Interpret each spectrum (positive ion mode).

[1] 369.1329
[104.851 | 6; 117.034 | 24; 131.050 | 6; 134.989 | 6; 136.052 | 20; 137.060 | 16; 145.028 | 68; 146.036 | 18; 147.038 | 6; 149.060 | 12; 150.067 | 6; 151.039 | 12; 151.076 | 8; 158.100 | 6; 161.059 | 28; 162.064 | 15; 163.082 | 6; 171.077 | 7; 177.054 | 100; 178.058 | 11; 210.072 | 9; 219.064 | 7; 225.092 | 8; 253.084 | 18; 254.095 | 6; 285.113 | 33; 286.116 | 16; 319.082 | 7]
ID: Tentative: curcumin (C21H20O6, [M+H]+), COc1cc(C=CC(=O)CC(=O)C=Cc2ccc(O)c(OC)c2)ccc1O, or a close isomer. The spectrum does not separate it from COc1cc(C=CC(=O)C=C(O)C=Cc2ccc(O)c(OC)c2)ccc1O. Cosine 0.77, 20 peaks. Retention time: 542 s.
Peak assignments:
- 285.113 = C17H17O4+ (loss of C4H4O2)
- 253.084 = C16H13O3+
- 225.092 = C15H13O2+
- 219.064 = C12H11O4+
- 177.054 = C10H9O3+
- 161.059 = C10H9O2+
- 151.076 = C9H11O2+
- 151.039 = C8H7O3+
- 149.060 = C9H9O2+
- 145.028 = C9H5O2+
- 137.060 = C8H9O2+
- 117.034 = C8H5O+

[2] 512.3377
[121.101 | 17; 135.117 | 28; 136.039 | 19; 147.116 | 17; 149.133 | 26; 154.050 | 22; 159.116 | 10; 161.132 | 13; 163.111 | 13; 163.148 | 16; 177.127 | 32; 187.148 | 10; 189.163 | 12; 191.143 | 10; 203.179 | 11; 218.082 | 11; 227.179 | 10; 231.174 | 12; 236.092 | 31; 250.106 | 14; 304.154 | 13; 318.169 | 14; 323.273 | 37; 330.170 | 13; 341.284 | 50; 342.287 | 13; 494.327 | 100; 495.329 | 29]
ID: Ion formula C31H46NO5+; adduct and structure open. Class: Steroids and steroid derivatives. (p = 0.98). Retention time: 611 s.
Peak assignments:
- 494.327 = C31H44NO4+ (loss of H2O)
- 341.284 = C24H37O+
- 330.170 = C19H24NO4+
- 323.273 = C24H35+
- 318.169 = C18H24NO4+
- 304.154 = C17H22NO4+
- 250.106 = C13H16NO4+
- 236.092 = C12H14NO4+
- 231.174 = C16H23O+
- 227.179 = C17H23+
- 218.082 = C12H12NO3+
- 203.179 = C15H23+
- 191.143 = C13H19O+
- 189.163 = C14H21+
- 187.148 = C14H19+
- 177.127 = C12H17O+
- 163.148 = C12H19+
- 163.111 = C11H15O+
- 161.132 = C12H17+
- 159.116 = C12H15+
- 154.050 = C7H8NO3+
- 149.133 = C11H17+
- 147.116 = C11H15+
- 136.039 = C7H6NO2+
- 135.117 = C10H15+
- 121.101 = C9H13+

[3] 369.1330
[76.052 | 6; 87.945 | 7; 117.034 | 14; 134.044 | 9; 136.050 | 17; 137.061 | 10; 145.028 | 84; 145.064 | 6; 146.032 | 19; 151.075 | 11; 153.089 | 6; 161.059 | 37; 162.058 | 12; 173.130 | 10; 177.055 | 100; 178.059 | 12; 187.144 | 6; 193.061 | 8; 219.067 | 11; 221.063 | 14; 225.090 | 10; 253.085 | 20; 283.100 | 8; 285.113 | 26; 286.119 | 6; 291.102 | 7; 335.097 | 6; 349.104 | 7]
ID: Level 3: C21H20O6 | [M+H]+ | curcumin or isomer | COc1cc(C=CC(=O)CC(=O)C=Cc2ccc(O)c(OC)c2)ccc1O Could also be COc1cc(C=CC(=O)C=C(O)C=Cc2ccc(O)c(OC)c2)ccc1O. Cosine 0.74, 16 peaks. Retention time: 541 s.
Peak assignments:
- 285.113 = C17H17O4+ (loss of C4H4O2)
- 253.085 = C16H13O3+
- 225.090 = C15H13O2+
- 219.067 = C12H11O4+
- 177.055 = C10H9O3+
- 161.059 = C10H9O2+
- 151.075 = C9H11O2+
- 145.028 = C9H5O2+
- 137.061 = C8H9O2+
- 117.034 = C8H5O+

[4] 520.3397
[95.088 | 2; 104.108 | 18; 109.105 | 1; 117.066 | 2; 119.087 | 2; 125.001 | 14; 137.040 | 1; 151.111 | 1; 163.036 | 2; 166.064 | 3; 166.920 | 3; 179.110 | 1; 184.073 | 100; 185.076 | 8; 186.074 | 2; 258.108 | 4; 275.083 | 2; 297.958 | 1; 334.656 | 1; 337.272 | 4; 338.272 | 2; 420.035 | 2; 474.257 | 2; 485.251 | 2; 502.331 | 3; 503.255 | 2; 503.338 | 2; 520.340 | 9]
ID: LPC 18:2, C26H50NO7P, [M+H]+; lysophosphatidylcholine by its class-specific fragments. The chain is known only by its carbons and double bonds. Retention time: 531 s.
Peak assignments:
- 520.340 = C26H51NO7P+ precursor
- 184.073 = C5H15NO4P+
- 125.001 = C2H6O4P+
- 104.108 = C5H14NO+

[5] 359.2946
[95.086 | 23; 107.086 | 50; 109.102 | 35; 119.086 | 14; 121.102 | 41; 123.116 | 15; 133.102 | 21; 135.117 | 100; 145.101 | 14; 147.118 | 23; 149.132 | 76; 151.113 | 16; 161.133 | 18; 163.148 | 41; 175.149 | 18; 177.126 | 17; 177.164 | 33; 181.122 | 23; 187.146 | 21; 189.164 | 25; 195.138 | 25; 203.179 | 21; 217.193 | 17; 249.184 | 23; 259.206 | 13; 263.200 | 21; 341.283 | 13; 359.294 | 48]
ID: Ion formula C24H39O2+; adduct and structure open. Class: Steroids and steroid derivatives. (p = 1.00). Retention time: 599 s.
Peak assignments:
- 359.294 = C24H39O2+ precursor
- 341.283 = C24H37O+ (loss of H2O)
- 263.200 = C17H27O2+ (loss of C7H12)
- 259.206 = C18H27O+
- 249.184 = C16H25O2+
- 217.193 = C16H25+
- 203.179 = C15H23+
- 195.138 = C12H19O2+
- 189.164 = C14H21+
- 187.146 = C14H19+
- 181.122 = C11H17O2+
- 177.164 = C13H21+
- 177.126 = C12H17O+
- 175.149 = C13H19+
- 163.148 = C12H19+
- 161.133 = C12H17+
- 151.113 = C10H15O+
- 149.132 = C11H17+
- 147.118 = C11H15+
- 145.101 = C11H13+
- 135.117 = C10H15+
- 133.102 = C10H13+
- 123.116 = C9H15+
- 121.102 = C9H13+
- 119.086 = C9H11+
- 109.102 = C8H13+
- 107.086 = C8H11+
- 95.086 = C7H11+

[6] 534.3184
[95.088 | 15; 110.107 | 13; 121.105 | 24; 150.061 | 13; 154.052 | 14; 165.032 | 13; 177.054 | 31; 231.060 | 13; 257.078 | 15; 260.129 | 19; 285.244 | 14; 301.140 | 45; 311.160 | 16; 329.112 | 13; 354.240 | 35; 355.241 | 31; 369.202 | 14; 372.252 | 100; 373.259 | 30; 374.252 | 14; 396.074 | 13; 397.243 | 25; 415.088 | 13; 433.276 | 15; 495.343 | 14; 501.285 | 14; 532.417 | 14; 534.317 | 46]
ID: Ion C31H45NNaO5+, likely [M+Na]+ of C31H45NO5; structure open. Class: Steroids and steroid derivatives. Another ion of the same compound would help confirm this. (p = 0.91). Retention time: 598 s.
Peak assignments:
- 534.317 = C31H45NNaO5+ precursor
- 374.252 = C26H32NO+
- 285.244 = C17H33O3+
- 260.129 = C15H18NO3+
- 257.078 = C13H14NaO4+
- 231.060 = C11H12NaO4+

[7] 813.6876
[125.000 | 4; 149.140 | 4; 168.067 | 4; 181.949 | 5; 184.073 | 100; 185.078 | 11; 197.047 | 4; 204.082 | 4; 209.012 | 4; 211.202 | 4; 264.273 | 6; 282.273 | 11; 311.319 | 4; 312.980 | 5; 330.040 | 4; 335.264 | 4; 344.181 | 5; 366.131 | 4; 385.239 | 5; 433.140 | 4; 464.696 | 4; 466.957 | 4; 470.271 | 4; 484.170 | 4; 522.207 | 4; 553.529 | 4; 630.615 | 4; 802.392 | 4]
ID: Fragments are those of a sphingomyelin. Mass fits SM 42:2;O2, C47H93N2O6P, as [M+H]+. Retention time: 782 s.
Peak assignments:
- 184.073 = C5H15NO4P+

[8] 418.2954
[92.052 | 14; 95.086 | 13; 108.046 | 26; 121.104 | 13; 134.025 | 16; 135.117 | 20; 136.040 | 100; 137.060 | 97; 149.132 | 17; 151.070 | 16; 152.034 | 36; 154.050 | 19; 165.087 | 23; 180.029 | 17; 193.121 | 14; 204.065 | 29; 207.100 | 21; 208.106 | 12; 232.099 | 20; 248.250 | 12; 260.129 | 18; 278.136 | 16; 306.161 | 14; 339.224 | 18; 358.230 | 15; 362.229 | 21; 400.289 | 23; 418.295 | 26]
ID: Tentative composition C25H40NO4+. (p = 0.79). Retention time: 627 s.
Peak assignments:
- 418.295 = C25H40NO4+ precursor
- 400.289 = C25H38NO3+ (loss of H2O)
- 362.229 = C21H32NO4+ (loss of C4H8)
- 278.136 = C15H20NO4+
- 260.129 = C15H18NO3+
- 232.099 = C13H14NO3+
- 207.100 = C12H15O3+
- 204.065 = C11H10NO3+
- 193.121 = C12H17O2+
- 180.029 = C8H6NO4+
- 154.050 = C7H8NO3+
- 152.034 = C7H6NO3+
- 149.132 = C11H17+
- 137.060 = C8H9O2+
- 136.040 = C7H6NO2+
- 135.117 = C10H15+
- 134.025 = C7H4NO2+
- 108.046 = C6H6NO+
- 95.086 = C7H11+

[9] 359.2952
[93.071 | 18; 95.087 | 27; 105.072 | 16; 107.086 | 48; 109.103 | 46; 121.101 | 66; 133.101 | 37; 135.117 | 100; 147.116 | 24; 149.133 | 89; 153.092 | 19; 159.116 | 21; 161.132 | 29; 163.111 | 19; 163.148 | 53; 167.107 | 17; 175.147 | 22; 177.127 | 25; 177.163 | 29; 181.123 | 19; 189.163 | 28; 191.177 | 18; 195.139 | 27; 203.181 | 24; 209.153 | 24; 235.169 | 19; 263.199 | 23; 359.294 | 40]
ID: Ion formula C24H39O2+; adduct and structure open. Class: Steroids and steroid derivatives. (p = 1.00). Retention time: 600 s.
Peak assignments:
- 359.294 = C24H39O2+ precursor
- 263.199 = C17H27O2+ (loss of C7H12)
- 235.169 = C15H23O2+
- 209.153 = C13H21O2+
- 203.181 = C15H23+
- 195.139 = C12H19O2+
- 189.163 = C14H21+
- 181.123 = C11H17O2+
- 177.163 = C13H21+
- 177.127 = C12H17O+
- 175.147 = C13H19+
- 167.107 = C10H15O2+
- 163.148 = C12H19+
- 163.111 = C11H15O+
- 161.132 = C12H17+
- 159.116 = C12H15+
- 153.092 = C9H13O2+
- 149.133 = C11H17+
- 147.116 = C11H15+
- 135.117 = C10H15+
- 133.101 = C10H13+
- 121.101 = C9H13+
- 109.103 = C8H13+
- 107.086 = C8H11+
- 95.087 = C7H11+
- 93.071 = C7H9+

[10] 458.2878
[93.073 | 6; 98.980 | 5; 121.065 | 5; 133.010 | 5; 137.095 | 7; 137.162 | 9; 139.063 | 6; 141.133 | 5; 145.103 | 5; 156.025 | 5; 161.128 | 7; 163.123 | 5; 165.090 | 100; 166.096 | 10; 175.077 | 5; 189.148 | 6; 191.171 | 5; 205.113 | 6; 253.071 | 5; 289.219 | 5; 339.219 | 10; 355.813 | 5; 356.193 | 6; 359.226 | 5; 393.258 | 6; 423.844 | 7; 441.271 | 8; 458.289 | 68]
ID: Ion C25H41NNaO5+, likely [M+Na]+ of C25H41NO5; structure open. Class: Benzene and substituted derivatives. Another ion of the same compound would help confirm this. (p = 0.93). Retention time: 627 s.
Peak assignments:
- 458.289 = C25H41NNaO5+ precursor
- 393.258 = C21H38NaO5+ (loss of C4H3N)
- 359.226 = C22H31O4+ (loss of C3H10NNaO)
- 339.219 = C19H31O5+
- 289.219 = C19H29O2+
- 189.148 = C10H21O3+
- 175.077 = C11H11O2+
- 145.103 = C11H13+
- 133.010 = C2H6NaO5+
- 121.065 = C8H9O+

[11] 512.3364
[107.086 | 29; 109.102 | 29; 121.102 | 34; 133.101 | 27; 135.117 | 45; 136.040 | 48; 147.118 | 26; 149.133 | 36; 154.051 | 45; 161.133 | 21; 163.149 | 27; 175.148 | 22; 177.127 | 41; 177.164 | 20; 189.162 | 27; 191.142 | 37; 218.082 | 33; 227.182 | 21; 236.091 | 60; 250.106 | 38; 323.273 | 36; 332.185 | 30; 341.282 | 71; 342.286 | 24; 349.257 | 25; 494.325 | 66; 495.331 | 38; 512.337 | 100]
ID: Ion C31H46NO5+, likely [M+H]+ of C31H45NO5; structure open. Class: Steroids and steroid derivatives. (p = 0.96). Retention time: 597 s.
Structure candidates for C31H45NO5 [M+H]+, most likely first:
- 0.20 CC(CCC(=O)Nc1ccc(O)c(C(=O)O)c1)C1CCC2C3CCC4CC(O)CCC4(C)C3CCC12C (in silico)
- 0.05 CC(CCC(=O)Nc1ccc(O)c(C(=O)O)c1)C1CCC2C3C(O)CC4CCCCC4(C)C3CCC12C
- 0.75 something else
Peak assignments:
- 512.337 = C31H46NO5+ precursor
- 494.325 = C31H44NO4+ (loss of H2O)
- 341.282 = C24H37O+
- 332.185 = C19H26NO4+
- 323.273 = C24H35+
- 250.106 = C13H16NO4+
- 236.091 = C12H14NO4+
- 218.082 = C12H12NO3+
- 191.142 = C13H19O+
- 189.162 = C14H21+
- 177.164 = C13H21+
- 177.127 = C12H17O+
- 175.148 = C13H19+
- 163.149 = C12H19+
- 161.133 = C12H17+
- 154.051 = C7H8NO3+
- 149.133 = C11H17+
- 147.118 = C11H15+
- 136.040 = C7H6NO2+
- 135.117 = C10H15+
- 133.101 = C10H13+
- 121.102 = C9H13+
- 109.102 = C8H13+
- 107.086 = C8H11+

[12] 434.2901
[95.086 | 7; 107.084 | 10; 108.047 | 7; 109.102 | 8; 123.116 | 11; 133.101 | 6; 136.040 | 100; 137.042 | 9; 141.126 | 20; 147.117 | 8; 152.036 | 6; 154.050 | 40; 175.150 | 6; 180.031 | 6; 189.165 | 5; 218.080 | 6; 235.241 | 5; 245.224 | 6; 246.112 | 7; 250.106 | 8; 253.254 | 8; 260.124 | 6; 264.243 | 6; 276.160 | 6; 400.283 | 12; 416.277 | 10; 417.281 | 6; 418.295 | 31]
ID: Ion formula C25H40NO5+; adduct and structure open. (p = 1.00). Retention time: 646 s.
Peak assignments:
- 416.277 = C25H38NO4+ (loss of H2O)
- 276.160 = C16H22NO3+
- 253.254 = C17H33O+
- 250.106 = C13H16NO4+
- 246.112 = C14H16NO3+
- 245.224 = C18H29+
- 235.241 = C17H31+
- 218.080 = C12H12NO3+
- 189.165 = C14H21+
- 175.150 = C13H19+
- 154.050 = C7H8NO3+
- 152.036 = C7H6NO3+
- 147.117 = C11H15+
- 141.126 = C9H17O+
- 136.040 = C7H6NO2+
- 133.101 = C10H13+
- 123.116 = C9H15+
- 109.102 = C8H13+
- 107.084 = C8H11+
- 95.086 = C7H11+

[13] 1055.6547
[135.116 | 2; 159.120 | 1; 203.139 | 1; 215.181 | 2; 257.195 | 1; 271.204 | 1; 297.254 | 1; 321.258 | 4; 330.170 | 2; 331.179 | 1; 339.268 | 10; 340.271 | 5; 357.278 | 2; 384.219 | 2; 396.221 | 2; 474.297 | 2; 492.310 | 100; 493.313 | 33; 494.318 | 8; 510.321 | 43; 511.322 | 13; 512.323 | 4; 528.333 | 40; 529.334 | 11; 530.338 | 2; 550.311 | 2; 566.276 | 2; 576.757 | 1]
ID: Ion formula C62H91N2O12+; adduct and structure open. (p = 0.92). Retention time: 529 s.
Peak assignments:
- 492.310 = C31H42NO4+
- 321.258 = C24H33+

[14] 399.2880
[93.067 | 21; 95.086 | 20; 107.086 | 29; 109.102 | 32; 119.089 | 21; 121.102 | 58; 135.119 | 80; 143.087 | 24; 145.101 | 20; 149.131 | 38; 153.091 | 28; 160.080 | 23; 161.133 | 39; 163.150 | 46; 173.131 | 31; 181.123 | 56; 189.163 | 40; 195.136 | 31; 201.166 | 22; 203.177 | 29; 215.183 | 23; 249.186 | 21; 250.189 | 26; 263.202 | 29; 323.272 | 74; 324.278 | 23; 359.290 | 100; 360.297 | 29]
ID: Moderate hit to Lithocholic acid, CC(CCC(=O)O)C1CCC2C3CCC4CC(O)CCC4(C)C3CCC12C; C24H40O3 as [M+Na]+. The formula is firmer than the structure. Retention time: 604 s.
Peak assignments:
- 263.202 = C17H27O2+
- 249.186 = C16H25O2+
- 201.166 = C15H21+
- 181.123 = C11H17O2+
- 163.150 = C12H19+
- 161.133 = C12H17+
- 145.101 = C11H13+
- 135.119 = C10H15+
- 121.102 = C9H13+
- 109.102 = C8H13+
- 107.086 = C8H11+
- 95.086 = C7H11+

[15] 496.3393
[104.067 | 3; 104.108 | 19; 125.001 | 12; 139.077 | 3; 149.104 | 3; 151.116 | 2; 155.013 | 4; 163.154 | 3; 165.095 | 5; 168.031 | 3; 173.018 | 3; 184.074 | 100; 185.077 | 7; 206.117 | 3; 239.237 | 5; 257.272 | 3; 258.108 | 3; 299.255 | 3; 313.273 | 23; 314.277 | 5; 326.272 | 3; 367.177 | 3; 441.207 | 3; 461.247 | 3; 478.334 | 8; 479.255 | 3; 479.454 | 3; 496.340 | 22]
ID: lysophosphatidylcholine; LPC 16:0; C24H50NO7P; [M+H]+. Branching and the place of the chain on the backbone are not determined. Retention time: 550 s.
Peak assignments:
- 496.340 = C24H51NO7P+ precursor
- 478.334 = C24H49NO6P+ (loss of H2O)
- 313.273 = C19H37O3+
- 239.237 = C16H31O+
- 125.001 = C2H6O4P+
- 104.108 = C5H14NO+

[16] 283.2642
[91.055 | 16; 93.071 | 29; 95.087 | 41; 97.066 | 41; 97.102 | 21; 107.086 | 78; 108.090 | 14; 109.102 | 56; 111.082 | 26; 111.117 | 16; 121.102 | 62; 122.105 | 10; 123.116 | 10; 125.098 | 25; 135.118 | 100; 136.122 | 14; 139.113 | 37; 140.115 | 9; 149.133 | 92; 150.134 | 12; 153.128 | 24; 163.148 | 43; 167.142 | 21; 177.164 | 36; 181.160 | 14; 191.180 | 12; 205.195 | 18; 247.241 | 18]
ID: Ion formula C18H35O2+; adduct and structure open. Another ion of the same compound would help confirm this. (p = 0.97). Retention time: 619 s.
Peak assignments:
- 247.241 = C18H31+ (loss of 2 H2O)
- 205.195 = C15H25+ (loss of C3H10O2)
- 181.160 = C12H21O+
- 167.142 = C11H19O+
- 153.128 = C10H17O+
- 149.133 = C11H17+
- 139.113 = C9H15O+
- 135.118 = C10H15+
- 125.098 = C8H13O+
- 123.116 = C9H15+
- 121.102 = C9H13+
- 111.117 = C8H15+
- 111.082 = C7H11O+
- 109.102 = C8H13+
- 107.086 = C8H11+
- 97.102 = C7H13+
- 97.066 = C6H9O+
- 95.087 = C7H11+
- 93.071 = C7H9+
- 91.055 = C7H7+

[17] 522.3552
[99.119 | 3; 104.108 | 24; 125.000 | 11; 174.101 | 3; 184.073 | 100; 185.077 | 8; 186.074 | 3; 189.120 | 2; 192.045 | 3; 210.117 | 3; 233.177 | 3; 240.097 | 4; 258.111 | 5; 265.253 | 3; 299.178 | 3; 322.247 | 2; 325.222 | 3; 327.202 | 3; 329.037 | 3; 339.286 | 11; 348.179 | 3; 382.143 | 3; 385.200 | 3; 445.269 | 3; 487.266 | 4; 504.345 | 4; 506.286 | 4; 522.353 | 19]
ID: Fragments are those of a lysophosphatidylcholine. Mass fits LPC 18:1, C26H52NO7P, as [M+H]+. Retention time: 565 s.
Peak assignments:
- 522.353 = C26H53NO7P+ precursor
- 504.345 = C26H51NO6P+ (loss of H2O)
- 339.286 = C21H39O3+
- 184.073 = C5H15NO4P+
- 125.000 = C2H6O4P+
- 104.108 = C5H14NO+

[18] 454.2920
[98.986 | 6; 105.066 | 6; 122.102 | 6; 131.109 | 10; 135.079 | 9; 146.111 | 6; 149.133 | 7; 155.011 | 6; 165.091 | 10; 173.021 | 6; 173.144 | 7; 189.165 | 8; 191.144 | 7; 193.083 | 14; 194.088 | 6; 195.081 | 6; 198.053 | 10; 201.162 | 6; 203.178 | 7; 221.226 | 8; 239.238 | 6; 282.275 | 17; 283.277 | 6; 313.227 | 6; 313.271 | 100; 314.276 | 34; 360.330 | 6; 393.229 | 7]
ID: Lipid: LPE 16:0 (C21H44NO7P, [M+H]+). The spectrum gives chain length, not branching or attachment site. Retention time: 544 s.
Peak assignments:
- 313.271 = C19H37O3+
- 239.238 = C16H31O+
- 221.226 = C16H29+
- 203.178 = C15H23+
- 201.162 = C15H21+
- 198.053 = C5H13NO5P+
- 195.081 = C14H11O+
- 191.144 = C13H19O+
- 189.165 = C14H21+
- 173.021 = C3H10O6P+
- 165.091 = C10H13O2+
- 149.133 = C11H17+
- 135.079 = C9H11O+

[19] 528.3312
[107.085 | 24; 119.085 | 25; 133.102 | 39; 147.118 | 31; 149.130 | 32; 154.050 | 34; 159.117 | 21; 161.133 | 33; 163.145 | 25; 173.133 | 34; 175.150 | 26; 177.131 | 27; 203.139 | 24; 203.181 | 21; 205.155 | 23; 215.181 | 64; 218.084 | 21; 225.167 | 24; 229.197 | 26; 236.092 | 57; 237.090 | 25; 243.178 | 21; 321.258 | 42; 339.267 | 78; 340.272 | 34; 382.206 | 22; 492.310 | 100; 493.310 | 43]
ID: Ion C31H46NO6+, likely [M+H]+ of C31H45NO6; structure open. Class: Steroids and steroid derivatives. (p = 0.92). Retention time: 558 s.
Structure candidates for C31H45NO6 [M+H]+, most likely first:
- 0.18 CC(CCC(=O)Nc1ccc(O)c(C(=O)O)c1)C1CCC2C3CCC4CC(O)CCC4(C)C3CC(O)C12C (in silico)
- 0.06 CC(CCC(=O)Nc1ccc(O)c(C(=O)O)c1)C1CCC2C3C(O)CC4CC(O)CCC4(C)C3CCC12C
- 0.76 something else
Peak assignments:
- 492.310 = C31H42NO4+ (loss of 2 H2O)
- 382.206 = C23H28NO4+
- 339.267 = C24H35O+
- 321.258 = C24H33+
- 237.090 = C16H13O2+
- 236.092 = C12H14NO4+
- 229.197 = C17H25+
- 215.181 = C16H23+
- 203.181 = C15H23+
- 173.133 = C13H17+
- 161.133 = C12H17+
- 159.117 = C12H15+
- 154.050 = C7H8NO3+
- 147.118 = C11H15+
- 133.102 = C10H13+
- 119.085 = C9H11+
- 107.085 = C8H11+

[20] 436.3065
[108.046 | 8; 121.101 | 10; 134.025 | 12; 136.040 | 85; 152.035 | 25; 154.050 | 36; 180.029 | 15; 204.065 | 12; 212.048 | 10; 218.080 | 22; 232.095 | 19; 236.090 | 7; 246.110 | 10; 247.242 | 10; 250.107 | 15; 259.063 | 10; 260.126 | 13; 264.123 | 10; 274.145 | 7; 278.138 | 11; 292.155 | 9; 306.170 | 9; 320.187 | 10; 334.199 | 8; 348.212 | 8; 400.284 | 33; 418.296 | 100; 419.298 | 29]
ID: Ion formula C25H42NO5+; adduct and structure open. Class: Benzene and substituted derivatives. (p = 1.00). Retention time: 627 s.
Peak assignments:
- 418.296 = C25H40NO4+ (loss of H2O)
- 400.284 = C25H38NO3+ (loss of 2 H2O)
- 334.199 = C19H28NO4+
- 320.187 = C18H26NO4+
- 306.170 = C17H24NO4+
- 292.155 = C16H22NO4+
- 278.138 = C15H20NO4+
- 264.123 = C14H18NO4+
- 250.107 = C13H16NO4+
- 247.242 = C18H31+
- 236.090 = C12H14NO4+
- 232.095 = C13H14NO3+
- 218.080 = C12H12NO3+
- 204.065 = C11H10NO3+
- 180.029 = C8H6NO4+
- 154.050 = C7H8NO3+
- 152.035 = C7H6NO3+
- 136.040 = C7H6NO2+
- 134.025 = C7H4NO2+
- 121.101 = C9H13+
- 108.046 = C6H6NO+

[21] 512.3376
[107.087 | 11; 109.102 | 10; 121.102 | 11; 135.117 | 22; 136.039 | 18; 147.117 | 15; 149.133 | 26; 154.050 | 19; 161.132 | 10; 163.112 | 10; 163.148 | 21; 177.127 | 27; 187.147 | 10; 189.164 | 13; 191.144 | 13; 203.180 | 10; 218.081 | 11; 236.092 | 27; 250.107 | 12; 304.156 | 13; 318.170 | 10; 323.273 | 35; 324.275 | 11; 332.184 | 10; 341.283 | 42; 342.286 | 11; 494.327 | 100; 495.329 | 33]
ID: Ion formula C31H46NO5+; adduct and structure open. (p = 0.98). Retention time: 613 s.
Peak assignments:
- 494.327 = C31H44NO4+ (loss of H2O)
- 341.283 = C24H37O+
- 332.184 = C19H26NO4+
- 323.273 = C24H35+
- 318.170 = C18H24NO4+
- 304.156 = C17H22NO4+
- 250.107 = C13H16NO4+
- 236.092 = C12H14NO4+
- 218.081 = C12H12NO3+
- 203.180 = C15H23+
- 191.144 = C13H19O+
- 189.164 = C14H21+
- 187.147 = C14H19+
- 177.127 = C12H17O+
- 163.148 = C12H19+
- 163.112 = C11H15O+
- 161.132 = C12H17+
- 154.050 = C7H8NO3+
- 149.133 = C11H17+
- 147.117 = C11H15+
- 136.039 = C7H6NO2+
- 135.117 = C10H15+
- 121.102 = C9H13+
- 109.102 = C8H13+
- 107.087 = C8H11+

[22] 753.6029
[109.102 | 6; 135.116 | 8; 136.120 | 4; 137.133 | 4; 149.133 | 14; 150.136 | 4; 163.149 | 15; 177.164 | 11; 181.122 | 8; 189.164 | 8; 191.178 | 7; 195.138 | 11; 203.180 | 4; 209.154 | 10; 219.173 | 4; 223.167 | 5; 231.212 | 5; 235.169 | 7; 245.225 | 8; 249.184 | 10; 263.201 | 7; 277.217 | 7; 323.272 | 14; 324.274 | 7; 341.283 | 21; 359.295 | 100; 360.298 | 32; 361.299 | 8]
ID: Ion formula C48H81O6+; adduct and structure open. Class: Steroids and steroid derivatives. (p = 1.00). Retention time: 599 s.
Peak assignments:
- 359.295 = C24H39O2+
- 341.283 = C24H37O+
- 323.272 = C24H35+
- 277.217 = C18H29O2+
- 263.201 = C17H27O2+
- 249.184 = C16H25O2+
- 245.225 = C18H29+
- 235.169 = C15H23O2+
- 231.212 = C17H27+
- 223.167 = C14H23O2+
- 219.173 = C15H23O+
- 209.154 = C13H21O2+
- 203.180 = C15H23+
- 195.138 = C12H19O2+
- 191.178 = C14H23+
- 189.164 = C14H21+
- 181.122 = C11H17O2+
- 177.164 = C13H21+
- 163.149 = C12H19+
- 149.133 = C11H17+
- 137.133 = C10H17+
- 135.116 = C10H15+
- 109.102 = C8H13+

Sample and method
Sample origin: Homo sapiens
MS platform: maXis
Study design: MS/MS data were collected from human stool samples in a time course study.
Method: maXis instrument, MS/MS
Material: stool
Project: Human Stool Study from Human Stool
